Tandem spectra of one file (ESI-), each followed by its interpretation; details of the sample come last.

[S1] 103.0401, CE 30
{"x": [40.019, 41.050, 41.999, 57.035, 58.030, 59.014, 60.009, 61.988, 73.030, 74.025, 76.007, 103.040], "height": [0.02, 0.01, 0.05, 0.07, 0.02, 1.00, 0.16, 0.21, 0.10, 0.03, 0.07, 0.21], "label": ["", "", "", "C3H5O- (loss of CH2O2)", "", "C2H3O2- (loss of C2H4O)", "", "", "C3H5O2- (loss of CH2O)", "", "", "C4H7O3- precursor"]}
Interpretation: Composition C4H7O3-; not identified further. (p = 1.00). Retention 9.8 min.

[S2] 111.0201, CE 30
{"x": [40.019, 41.015, 41.999, 58.030, 59.014, 64.007, 66.010, 66.035, 67.030, 68.002, 68.014, 68.025, 69.009, 70.030, 80.965, 83.014, 83.025, 83.050, 84.009, 84.020, 85.004, 111.020], "height": [0.02, 0.16, 0.56, 0.02, 0.02, 0.03, 0.05, 0.03, 0.10, 0.02, 0.14, 0.20, 0.10, 0.02, 0.06, 0.03, 0.02, 0.02, 0.07, 0.04, 0.05, 1.00], "label": ["", "", "CNO- (loss of C3H3NO)", "", "", "", "", "", "C3H3N2- (loss of CO2)", "", "C3H2NO- (loss of HNCO)", "", "C2HN2O- (loss of C2H2O)", "", "", "", "", "", "C3H2NO2- (loss of HCN)", "", "C2HN2O2- (loss of C2H2)", "C4H3N2O2- precursor"]}
Interpretation: Composition C4H3N2O2-; not identified further. (p = 1.00). Retention 9.9 min.

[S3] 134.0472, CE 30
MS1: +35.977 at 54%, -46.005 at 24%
{"x": [65.015, 66.010, 76.970, 80.965, 87.045, 89.026, 92.025, 93.021, 94.981, 107.024, 107.036, 108.031, 134.047], "height": [0.08, 0.60, 0.12, 0.07, 0.06, 0.04, 0.06, 0.23, 0.17, 0.15, 0.07, 0.29, 1.00], "label": ["C3HN2- (loss of C2H3N3)", "", "", "", "", "", "C4H2N3- (loss of CH2N2)", "", "", "", "C4H3N4- (loss of HCN)", "", "C5H4N5- precursor"]}
Interpretation: Composition C5H4N5-; not identified further. (p = 1.00). Retention 9.8 min.

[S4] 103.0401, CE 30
{"x": [41.999, 59.014, 60.009, 61.988, 76.007, 94.985, 103.040], "height": [0.10, 1.00, 0.15, 0.21, 0.13, 0.07, 0.20], "label": ["", "C2H3O2- (loss of C2H4O)", "", "", "", "", "C4H7O3- precursor"]}
Interpretation: Composition C4H7O3-; not identified further. (p = 1.00). Retention 9.9 min.

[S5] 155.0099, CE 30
{"x": [41.999, 58.030, 68.014, 74.007, 83.036, 84.009, 85.004, 94.981, 96.960, 98.024, 110.025, 111.020, 111.029, 111.045, 112.004, 112.015, 112.040, 112.052, 127.026, 127.051, 137.983, 155.009], "height": [1.00, 0.11, 0.39, 0.16, 0.10, 0.37, 0.30, 0.16, 0.11, 0.12, 0.14, 0.65, 0.10, 0.17, 0.23, 0.36, 0.30, 0.31, 0.25, 0.32, 0.24, 0.27], "label": ["CNO- (loss of C4H3NO3)", "", "C3H2NO- (loss of C2HNO3)", "", "", "C3H2NO2- (loss of C2HNO2)", "C2HN2O2- (loss of C3H2O2)", "", "", "", "", "C4H3N2O2- (loss of CO2)", "", "", "C4H2NO3- (loss of HNCO)", "", "", "", "", "", "", "C5H3N2O4- precursor"]}
Interpretation: Likely formula C5H4N2O4 ([M-H]-, ion C5H3N2O4-). (p = 0.97). Retention 9.8 min.

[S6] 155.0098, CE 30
{"x": [41.999, 68.014, 74.007, 82.066, 83.025, 84.009, 85.004, 94.981, 110.025, 110.061, 111.020, 111.045, 112.004, 112.015, 112.041, 112.051, 113.035, 127.026, 127.051, 136.938, 137.983, 155.009], "height": [1.00, 0.36, 0.16, 0.18, 0.22, 0.46, 0.28, 0.17, 0.19, 0.15, 0.67, 0.25, 0.32, 0.57, 0.19, 0.34, 0.16, 0.17, 0.25, 0.15, 0.24, 0.32], "label": ["CNO- (loss of C4H3NO3)", "C3H2NO- (loss of C2HNO3)", "", "", "C3H3N2O- (loss of C2O3)", "C3H2NO2- (loss of C2HNO2)", "C2HN2O2- (loss of C3H2O2)", "", "", "", "C4H3N2O2- (loss of CO2)", "", "C4H2NO3- (loss of HNCO)", "", "", "", "", "", "", "", "", "C5H3N2O4- precursor"]}
Interpretation: Likely formula C5H4N2O4 ([M-H]-, ion C5H3N2O4-). (p = 0.99). Retention 9.8 min.

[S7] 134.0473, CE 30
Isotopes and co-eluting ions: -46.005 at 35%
{"x": [65.014, 66.010, 71.021, 76.970, 80.965, 87.045, 92.025, 93.021, 94.981, 107.024, 107.036, 108.032, 134.047], "height": [0.07, 0.66, 0.04, 0.07, 0.05, 0.07, 0.06, 0.20, 0.17, 0.13, 0.09, 0.20, 1.00], "label": ["C3HN2- (loss of C2H3N3)", "", "", "", "", "", "C4H2N3- (loss of CH2N2)", "", "", "", "C4H3N4- (loss of HCN)", "", "C5H4N5- precursor"]}
Interpretation: Composition C5H4N5-; not identified further. (p = 1.00). Retention 9.9 min.

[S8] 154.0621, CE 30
{"x": [41.014, 41.999, 83.025, 84.009, 97.029, 111.020, 112.016, 112.041, 112.052, 127.026], "height": [0.58, 1.00, 0.47, 0.57, 0.50, 0.97, 0.51, 0.59, 0.90, 0.58], "label": ["", "CNO- (loss of C5H8N2O)", "C3H3N2O- (loss of C3H5NO)", "C3H2NO2- (loss of C3H6N2)", "C5H5O2- (loss of CH3N3)", "C4H3N2O2- (loss of C2H5N)", "C3H2N3O2- (loss of C3H6)", "C5H6NO2- (loss of CH2N2)", "C4H6N3O- (loss of C2H2O)", ""]}
Interpretation: Composition C6H8N3O2-; not identified further. (p = 0.99). Retention 9.9 min.

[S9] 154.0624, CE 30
{"x": [41.999, 82.030, 110.025, 110.061, 111.020, 112.052, 127.052], "height": [1.00, 0.31, 0.34, 0.24, 0.67, 0.74, 0.32], "label": ["CNO- (loss of C5H8N2O)", "C4H4NO- (loss of C2H4N2O)", "C5H4NO2- (loss of CH4N2)", "", "C4H3N2O2- (loss of C2H5N)", "C4H6N3O- (loss of C2H2O)", "C5H7N2O2- (loss of HCN)"]}
Interpretation: Composition C6H8N3O2-; not identified further. (p = 0.98). Retention 9.7 min.

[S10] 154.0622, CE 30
{"x": [41.057, 41.999, 111.020, 112.016, 112.051, 124.016], "height": [0.33, 1.00, 0.71, 0.57, 0.55, 0.48], "label": ["", "CNO- (loss of C5H8N2O)", "C4H3N2O2- (loss of C2H5N)", "C3H2N3O2- (loss of C3H6)", "C4H6N3O- (loss of C2H2O)", ""]}
Interpretation: Composition C6H8N3O2-; not identified further. (p = 1.00). Retention 9.8 min.

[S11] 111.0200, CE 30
{"x": [41.015, 41.999, 58.030, 59.014, 64.007, 65.998, 66.010, 66.035, 67.030, 68.001, 68.014, 68.025, 69.009, 80.965, 82.030, 83.014, 83.024, 83.050, 84.009, 84.020, 85.004, 111.020], "height": [0.16, 0.60, 0.03, 0.03, 0.02, 0.02, 0.04, 0.05, 0.11, 0.03, 0.18, 0.17, 0.11, 0.05, 0.03, 0.02, 0.02, 0.04, 0.06, 0.05, 0.06, 1.00], "label": ["", "CNO- (loss of C3H3NO)", "", "", "", "", "", "", "C3H3N2- (loss of CO2)", "", "C3H2NO- (loss of HNCO)", "", "C2HN2O- (loss of C2H2O)", "", "", "", "", "", "C3H2NO2- (loss of HCN)", "", "C2HN2O2- (loss of C2H2)", "C4H3N2O2- precursor"]}
Interpretation: Composition C4H3N2O2-; not identified further. (p = 1.00). Retention 9.8 min.

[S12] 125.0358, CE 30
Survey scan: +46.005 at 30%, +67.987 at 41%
{"x": [41.015, 41.999, 61.988, 82.030, 84.045, 95.952, 97.041, 98.025, 125.036], "height": [0.34, 1.00, 0.27, 0.60, 0.21, 0.26, 0.25, 0.29, 0.53], "label": ["", "CNO- (loss of C4H5NO)", "", "C4H4NO- (loss of HNCO)", "", "", "C4H5N2O- (loss of CO)", "C4H4NO2- (loss of HCN)", "C5H5N2O2- precursor"]}
Interpretation: Composition C5H5N2O2-; not identified further. (p = 0.99). Retention 9.7 min.

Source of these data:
MS platform: Thermo Orbitrap Exploris 120
Run type: pooled QC
This injection: material: Tumor cells; chromatography: HILIC; ACQUITY UPLC BEH Amide (150 x 2.1 mm, 1.7 μm)
Dataset: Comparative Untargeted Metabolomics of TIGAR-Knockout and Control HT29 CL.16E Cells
